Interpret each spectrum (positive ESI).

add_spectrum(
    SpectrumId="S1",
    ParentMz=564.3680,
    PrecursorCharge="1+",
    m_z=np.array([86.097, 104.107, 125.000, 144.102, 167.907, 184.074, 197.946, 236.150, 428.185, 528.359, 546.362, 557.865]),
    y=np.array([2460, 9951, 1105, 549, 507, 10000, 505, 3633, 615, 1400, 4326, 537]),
    assignment=["C5H12N+", "C5H14NO+", "C2H6O4P+", "C7H14NO2+", "", "C5H15NO4P+", "", "C10H22NO5+", "", "", "", ""]
)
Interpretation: Lipid PC 20:1 (C28H54NO8P, [M+H]+); chains and positions are not fixed. Retention time: 299 s.

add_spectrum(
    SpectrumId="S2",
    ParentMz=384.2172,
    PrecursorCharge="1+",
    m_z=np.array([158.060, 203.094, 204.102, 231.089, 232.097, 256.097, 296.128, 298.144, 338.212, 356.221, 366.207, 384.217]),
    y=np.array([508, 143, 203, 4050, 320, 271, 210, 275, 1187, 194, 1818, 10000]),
    assignment=["C10H8NO+", "", "C12H14NO2+", "C13H13NO3+•", "C13H14NO3+", "C15H14NO3+", "C18H18NO3+ loss of C5H12O", "C18H20NO3+ loss of C5H10O", "C22H28NO2+ loss of CH2O2", "", "C23H28NO3+ loss of H2O", "C23H30NO4+ precursor"]
)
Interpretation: Ion formula C23H30NO4+; adduct and structure open. Retention time: 301 s.

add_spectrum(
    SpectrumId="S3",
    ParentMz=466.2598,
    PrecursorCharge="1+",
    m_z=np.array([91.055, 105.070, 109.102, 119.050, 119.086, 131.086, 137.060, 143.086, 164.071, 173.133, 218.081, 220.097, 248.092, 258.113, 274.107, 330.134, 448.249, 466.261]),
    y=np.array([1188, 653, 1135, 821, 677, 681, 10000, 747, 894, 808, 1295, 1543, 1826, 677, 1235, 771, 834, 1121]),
    assignment=["C7H7+", "C8H9+", "C8H13+", "C8H7O+", "C9H11+", "C10H11+", "C8H9O2+", "C11H11+", "C9H10NO2+", "C13H17+", "C12H12NO3+", "C12H14NO3+", "C13H14NO4+", "C15H16NO3+", "", "C18H20NO5+", "C28H34NO4+ loss of H2O", "C28H36NO5+ precursor"]
)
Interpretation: Ion formula C28H36NO5+; adduct and structure open. Retention time: 302 s.

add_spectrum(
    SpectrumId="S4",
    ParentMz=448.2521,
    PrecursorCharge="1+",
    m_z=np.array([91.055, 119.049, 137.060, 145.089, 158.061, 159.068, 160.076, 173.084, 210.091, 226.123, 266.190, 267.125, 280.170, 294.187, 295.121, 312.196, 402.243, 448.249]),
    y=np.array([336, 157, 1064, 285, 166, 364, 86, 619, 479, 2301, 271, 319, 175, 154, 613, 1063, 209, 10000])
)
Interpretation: No annotation. Retention time: 303 s.

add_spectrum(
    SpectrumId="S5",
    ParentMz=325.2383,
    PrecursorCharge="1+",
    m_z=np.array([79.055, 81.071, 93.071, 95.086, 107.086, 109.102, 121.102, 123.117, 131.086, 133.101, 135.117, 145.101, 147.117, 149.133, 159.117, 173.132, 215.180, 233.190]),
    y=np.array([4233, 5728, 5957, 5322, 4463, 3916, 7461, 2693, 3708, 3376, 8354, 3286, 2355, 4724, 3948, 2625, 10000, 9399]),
    assignment=["C6H7+", "C6H9+", "C7H9+", "C7H11+", "C8H11+", "C8H13+", "C9H13+", "C9H15+", "C10H11+", "C10H13+", "C10H15+", "C11H13+", "C11H15+", "C11H17+", "C12H15+", "C13H17+", "C16H23+", "C16H25O+ loss of C3H8O3"]
)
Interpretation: Ion formula C19H33O4+; adduct and structure open. Retention time: 308 s.

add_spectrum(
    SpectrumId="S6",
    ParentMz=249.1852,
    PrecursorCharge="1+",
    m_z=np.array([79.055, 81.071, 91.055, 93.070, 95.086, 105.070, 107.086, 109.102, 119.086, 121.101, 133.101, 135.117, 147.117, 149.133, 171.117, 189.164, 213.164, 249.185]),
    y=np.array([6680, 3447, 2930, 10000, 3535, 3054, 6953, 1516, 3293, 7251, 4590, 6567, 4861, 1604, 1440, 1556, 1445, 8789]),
    assignment=["C6H7+", "C6H9+", "C7H7+", "C7H9+", "C7H11+", "C8H9+", "C8H11+", "C8H13+", "C9H11+", "C9H13+", "C10H13+", "C10H15+", "C11H15+", "C11H17+", "C13H15+ loss of C3H10O2", "", "C16H21+ loss of 2 H2O", "C16H25O2+ precursor"]
)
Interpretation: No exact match. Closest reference: FA 18:3;O ([M+H-H2O]+ 277.2162), shifted by -28.0313 (-C2H4). Ion formula C16H25O2+. Treat the relationship as a lead only. Retention time: 311 s.

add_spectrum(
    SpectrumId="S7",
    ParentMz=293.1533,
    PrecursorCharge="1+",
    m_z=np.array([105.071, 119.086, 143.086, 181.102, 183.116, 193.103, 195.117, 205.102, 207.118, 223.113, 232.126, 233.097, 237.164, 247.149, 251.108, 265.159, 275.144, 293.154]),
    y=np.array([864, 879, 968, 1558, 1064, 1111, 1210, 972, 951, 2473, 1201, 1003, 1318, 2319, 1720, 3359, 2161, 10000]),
    assignment=["C8H9+", "C9H11+", "C11H11+", "C14H13+", "", "C15H13+", "C15H15+ loss of C5H6O2", "C16H13+ loss of C4H8O2", "C16H15+ loss of C4H6O2", "C16H15O+ loss of C4H6O", "C18H16+•", "C17H13O+ loss of C3H8O", "C18H21+ loss of C2O2", "C19H19+ loss of CH2O2", "C17H15O2+ loss of C3H6", "C19H21O+ loss of CO", "C20H19O+ loss of H2O", "C20H21O2+ precursor"]
)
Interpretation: Ion formula C20H21O2+; adduct and structure open. Retention time: 320 s.

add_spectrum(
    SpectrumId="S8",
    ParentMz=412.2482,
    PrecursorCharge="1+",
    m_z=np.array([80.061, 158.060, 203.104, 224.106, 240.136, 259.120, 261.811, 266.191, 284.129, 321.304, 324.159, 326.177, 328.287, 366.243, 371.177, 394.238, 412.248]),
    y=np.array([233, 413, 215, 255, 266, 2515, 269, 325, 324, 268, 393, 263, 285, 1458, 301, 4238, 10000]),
    assignment=["", "C10H8NO+", "", "", "", "C15H17NO3+•", "", "C19H24N+", "C17H18NO3+", "", "", "C20H24NO3+ loss of C5H10O", "", "", "", "C25H32NO3+ loss of H2O", "C25H34NO4+ precursor"]
)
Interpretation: Ion formula C25H34NO4+; adduct and structure open. Retention time: 324 s.
Possible structures for C25H33NO4 [M+H]+ (probability): CCCCCC(O)C=CC1c2cc(CCCC(=O)O)n(-c3ccccc3)c2CC1O 0.21; not listed 0.79

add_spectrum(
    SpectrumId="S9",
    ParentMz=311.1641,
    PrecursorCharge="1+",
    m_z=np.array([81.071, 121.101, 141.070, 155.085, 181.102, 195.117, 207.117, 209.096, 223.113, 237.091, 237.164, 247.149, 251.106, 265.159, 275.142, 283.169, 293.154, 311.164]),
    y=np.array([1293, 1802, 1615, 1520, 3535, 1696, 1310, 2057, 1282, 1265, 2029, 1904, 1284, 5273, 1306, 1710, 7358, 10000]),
    assignment=["C6H9+", "C9H13+", "C11H9+", "C12H11+", "C14H13+", "C15H15+", "C16H15+", "C15H13O+", "C16H15O+ loss of C4H8O2", "C16H13O2+ loss of C4H10O", "C18H21+ loss of C2H2O3", "C19H19+ loss of CH2O2 + H2O", "", "C19H21O+ loss of CH2O2", "", "", "C20H21O2+ loss of H2O", "C20H23O3+ precursor"]
)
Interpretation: Ion formula C20H23O3+; adduct and structure open. Retention time: 324 s.

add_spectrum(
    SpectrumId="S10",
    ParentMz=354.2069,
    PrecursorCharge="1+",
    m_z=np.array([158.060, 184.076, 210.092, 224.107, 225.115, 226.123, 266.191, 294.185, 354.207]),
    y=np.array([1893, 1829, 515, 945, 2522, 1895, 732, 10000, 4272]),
    assignment=["C10H8NO+", "C12H10NO+", "C14H12NO+", "C15H14NO+", "C15H15NO+•", "C15H16NO+", "C19H24N+ loss of C3H4O3", "C20H24NO+ loss of C2H4O2", "C22H28NO3+ precursor"]
)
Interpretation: Ion formula C22H28NO3+; adduct and structure open. Retention time: 334 s.

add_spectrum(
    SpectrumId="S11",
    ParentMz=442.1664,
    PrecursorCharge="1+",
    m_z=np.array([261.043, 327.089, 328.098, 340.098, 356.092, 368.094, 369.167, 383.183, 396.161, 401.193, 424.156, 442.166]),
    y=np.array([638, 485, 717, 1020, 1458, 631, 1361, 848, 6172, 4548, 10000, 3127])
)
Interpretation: Unassigned. Retention time: 334 s.

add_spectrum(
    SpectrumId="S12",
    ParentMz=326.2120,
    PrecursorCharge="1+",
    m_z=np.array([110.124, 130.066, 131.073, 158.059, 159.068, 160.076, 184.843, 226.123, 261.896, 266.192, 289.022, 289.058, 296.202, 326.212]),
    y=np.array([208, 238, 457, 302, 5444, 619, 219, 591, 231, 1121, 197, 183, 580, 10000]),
    assignment=["", "C9H8N+", "", "", "C10H9NO+•", "C10H10NO+", "", "C15H16NO+", "", "C19H24N+ loss of C2H4O2", "", "", "C20H26NO+ loss of CH2O", "C21H28NO2+ precursor"]
)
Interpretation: Best ion formula, uncertain: C21H28NO2+. Retention time: 336 s.
Possible structures for C21H27NO2 [M+H]+ (probability): quinolin-4-ylmethyl undec-10-enoate, C=CCCCCCCCCC(=O)OCc1ccnc2ccccc12 0.09; 1-methyl-2-[(E)-7-oxoundec-5-enyl]quinolin-4-one, CCCCC(=O)C=CCCCCc1cc(=O)c2ccccc2n1C 0.06; 1-methyl-2-[(E)-6-oxoundec-7-enyl]quinolin-4-one, CCCC=CC(=O)CCCCCc1cc(=O)c2ccccc2n1C 0.06; not listed 0.79

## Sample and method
Organism or sample type: Stachytarpheta cayennensis
Mass spectrometer: Q Exactive
Sample metadata: method: C18 reverse phase, positive mode, Q Exactive; extract: methanol-water (4:1); material: plant; latitude and longitude as deposited: 21.64 N, 158.07 W
Title: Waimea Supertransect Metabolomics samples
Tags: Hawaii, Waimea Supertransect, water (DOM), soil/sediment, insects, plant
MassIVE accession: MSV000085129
